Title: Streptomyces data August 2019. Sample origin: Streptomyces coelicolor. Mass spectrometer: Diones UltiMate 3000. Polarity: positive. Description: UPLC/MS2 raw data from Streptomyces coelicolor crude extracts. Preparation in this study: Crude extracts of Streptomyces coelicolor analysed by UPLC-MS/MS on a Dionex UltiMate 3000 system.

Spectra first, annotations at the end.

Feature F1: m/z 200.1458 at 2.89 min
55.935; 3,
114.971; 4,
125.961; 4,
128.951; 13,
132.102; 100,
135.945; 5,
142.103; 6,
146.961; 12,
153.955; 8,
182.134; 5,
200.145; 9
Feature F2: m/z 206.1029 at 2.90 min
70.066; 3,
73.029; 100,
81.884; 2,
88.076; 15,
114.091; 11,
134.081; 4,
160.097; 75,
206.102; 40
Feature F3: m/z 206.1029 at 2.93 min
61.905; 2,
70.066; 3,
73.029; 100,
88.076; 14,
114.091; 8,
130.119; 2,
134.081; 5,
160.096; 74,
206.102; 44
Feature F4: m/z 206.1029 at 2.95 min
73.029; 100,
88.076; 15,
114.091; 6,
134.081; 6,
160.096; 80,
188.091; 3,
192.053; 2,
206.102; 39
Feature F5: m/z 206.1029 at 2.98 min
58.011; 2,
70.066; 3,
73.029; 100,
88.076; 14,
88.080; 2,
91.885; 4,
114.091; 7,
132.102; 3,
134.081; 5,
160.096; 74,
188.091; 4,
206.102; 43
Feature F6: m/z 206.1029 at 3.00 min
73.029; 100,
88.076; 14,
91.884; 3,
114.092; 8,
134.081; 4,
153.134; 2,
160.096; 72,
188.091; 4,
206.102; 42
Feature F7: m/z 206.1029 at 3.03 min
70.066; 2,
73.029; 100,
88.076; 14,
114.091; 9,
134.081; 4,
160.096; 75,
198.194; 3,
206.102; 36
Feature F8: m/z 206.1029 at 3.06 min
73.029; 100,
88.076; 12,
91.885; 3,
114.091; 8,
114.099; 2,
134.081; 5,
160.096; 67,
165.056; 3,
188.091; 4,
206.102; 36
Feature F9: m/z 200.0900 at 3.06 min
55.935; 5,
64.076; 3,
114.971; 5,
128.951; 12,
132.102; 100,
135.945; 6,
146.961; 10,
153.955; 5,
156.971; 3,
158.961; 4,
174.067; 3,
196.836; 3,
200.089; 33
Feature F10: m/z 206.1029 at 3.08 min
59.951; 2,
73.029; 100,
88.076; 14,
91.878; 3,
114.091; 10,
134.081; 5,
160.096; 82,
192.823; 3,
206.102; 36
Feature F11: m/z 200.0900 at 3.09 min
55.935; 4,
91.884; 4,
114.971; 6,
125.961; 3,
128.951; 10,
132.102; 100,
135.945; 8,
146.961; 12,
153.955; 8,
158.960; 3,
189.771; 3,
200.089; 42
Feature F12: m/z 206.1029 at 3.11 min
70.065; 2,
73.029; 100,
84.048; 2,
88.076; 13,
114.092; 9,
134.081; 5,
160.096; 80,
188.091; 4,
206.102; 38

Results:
F1 (200.1458): Unknown.
F2 (206.1029): Likely formula C8H15NO5 ([M+H]+, ion C8H16NO5+).
Peak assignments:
- m/z 206.102 precursor
- m/z 160.097 C7H14NO3+ loss of CH2O2
- m/z 114.091 C6H12NO+ loss of C2H4O4
- m/z 88.076 C4H10NO+ loss of C4H6O4
- m/z 73.029 C3H5O2+ loss of C5H11NO3
Candidates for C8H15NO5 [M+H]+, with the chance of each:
- 0.12 O=COCCN(CCO)CCOC=O (in silico)
- 0.88 something else
F3 (206.1029): Likely formula C8H15NO5 ([M+H]+, ion C8H16NO5+). Class: Carboxylic acids and derivatives.
Peak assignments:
- m/z 206.102 precursor
- m/z 160.096 C7H14NO3+ loss of CH2O2
- m/z 134.081 C5H12NO3+ loss of C3H4O2
- m/z 114.091 C6H12NO+ loss of C2H4O4
- m/z 88.076 C4H10NO+ loss of C4H6O4
- m/z 73.029 C3H5O2+ loss of C5H11NO3
Candidates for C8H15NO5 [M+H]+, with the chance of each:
- 0.12 O=COCCN(CCO)CCOC=O (in silico)
- 0.88 something else
F4 (206.1029): Likely formula C8H15NO5 ([M+H]+, ion C8H16NO5+). Class: Carboxylic acids and derivatives.
Peak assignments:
- m/z 206.102 precursor
- m/z 160.096 C7H14NO3+ loss of CH2O2
- m/z 134.081 C5H12NO3+ loss of C3H4O2
- m/z 114.091 C6H12NO+ loss of C2H4O4
- m/z 88.076 C4H10NO+ loss of C4H6O4
- m/z 73.029 C3H5O2+ loss of C5H11NO3
Candidates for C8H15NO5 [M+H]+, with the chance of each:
- 0.12 O=COCCN(CCO)CCOC=O (in silico)
- 0.88 something else
F5 (206.1029): Likely formula C8H15NO5 ([M+H]+, ion C8H16NO5+). Class: Carboxylic acids and derivatives.
Peak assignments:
- m/z 206.102 precursor
- m/z 160.096 C7H14NO3+ loss of CH2O2
- m/z 134.081 C5H12NO3+ loss of C3H4O2
- m/z 114.091 C6H12NO+ loss of C2H4O4
- m/z 88.076 C4H10NO+ loss of C4H6O4
- m/z 73.029 C3H5O2+ loss of C5H11NO3
Candidates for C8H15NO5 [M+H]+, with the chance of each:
- 0.12 O=COCCN(CCO)CCOC=O (in silico)
- 0.88 something else
F6 (206.1029): Likely formula C8H15NO5 ([M+H]+, ion C8H16NO5+). Class: Carboxylic acids and derivatives.
Peak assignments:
- m/z 206.102 precursor
- m/z 160.096 C7H14NO3+ loss of CH2O2
- m/z 114.092 C6H12NO+ loss of C2H4O4
- m/z 88.076 C4H10NO+ loss of C4H6O4
- m/z 73.029 C3H5O2+ loss of C5H11NO3
Candidates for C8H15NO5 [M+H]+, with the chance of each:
- 0.12 O=COCCN(CCO)CCOC=O (in silico)
- 0.88 something else
F7 (206.1029): Likely formula C8H15NO5 ([M+H]+, ion C8H16NO5+).
Peak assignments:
- m/z 206.102 precursor
- m/z 160.096 C7H14NO3+ loss of CH2O2
- m/z 114.091 C6H12NO+ loss of C2H4O4
- m/z 88.076 C4H10NO+ loss of C4H6O4
- m/z 73.029 C3H5O2+ loss of C5H11NO3
Candidates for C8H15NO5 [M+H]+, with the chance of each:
- 0.12 O=COCCN(CCO)CCOC=O (in silico)
- 0.88 something else
F8 (206.1029): Likely formula C8H15NO5 ([M+H]+, ion C8H16NO5+).
Peak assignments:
- m/z 206.102 precursor
- m/z 160.096 C7H14NO3+ loss of CH2O2
- m/z 134.081 C5H12NO3+ loss of C3H4O2
- m/z 114.091 C6H12NO+ loss of C2H4O4
- m/z 88.076 C4H10NO+ loss of C4H6O4
- m/z 73.029 C3H5O2+ loss of C5H11NO3
Candidates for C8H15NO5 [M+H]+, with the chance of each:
- 0.12 O=COCCN(CCO)CCOC=O (in silico)
- 0.88 something else
F9 (200.0900): Not annotated.
F10 (206.1029): Likely formula C8H15NO5 ([M+H]+, ion C8H16NO5+). Class: Carboxylic acids and derivatives.
Peak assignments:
- m/z 206.102 precursor
- m/z 160.096 C7H14NO3+ loss of CH2O2
- m/z 134.081 C5H12NO3+ loss of C3H4O2
- m/z 114.091 C6H12NO+ loss of C2H4O4
- m/z 88.076 C4H10NO+ loss of C4H6O4
- m/z 73.029 C3H5O2+ loss of C5H11NO3
Candidates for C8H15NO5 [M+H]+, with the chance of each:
- 0.12 O=COCCN(CCO)CCOC=O (in silico)
- 0.88 something else
F11 (200.0900): Unassigned.
F12 (206.1029): Likely formula C8H15NO5 ([M+H]+, ion C8H16NO5+). Class: Carboxylic acids and derivatives.
Peak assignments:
- m/z 206.102 precursor
- m/z 160.096 C7H14NO3+ loss of CH2O2
- m/z 134.081 C5H12NO3+ loss of C3H4O2
- m/z 114.092 C6H12NO+ loss of C2H4O4
- m/z 88.076 C4H10NO+ loss of C4H6O4
- m/z 73.029 C3H5O2+ loss of C5H11NO3
Candidates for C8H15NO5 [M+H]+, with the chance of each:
- 0.12 O=COCCN(CCO)CCOC=O (in silico)
- 0.88 something else
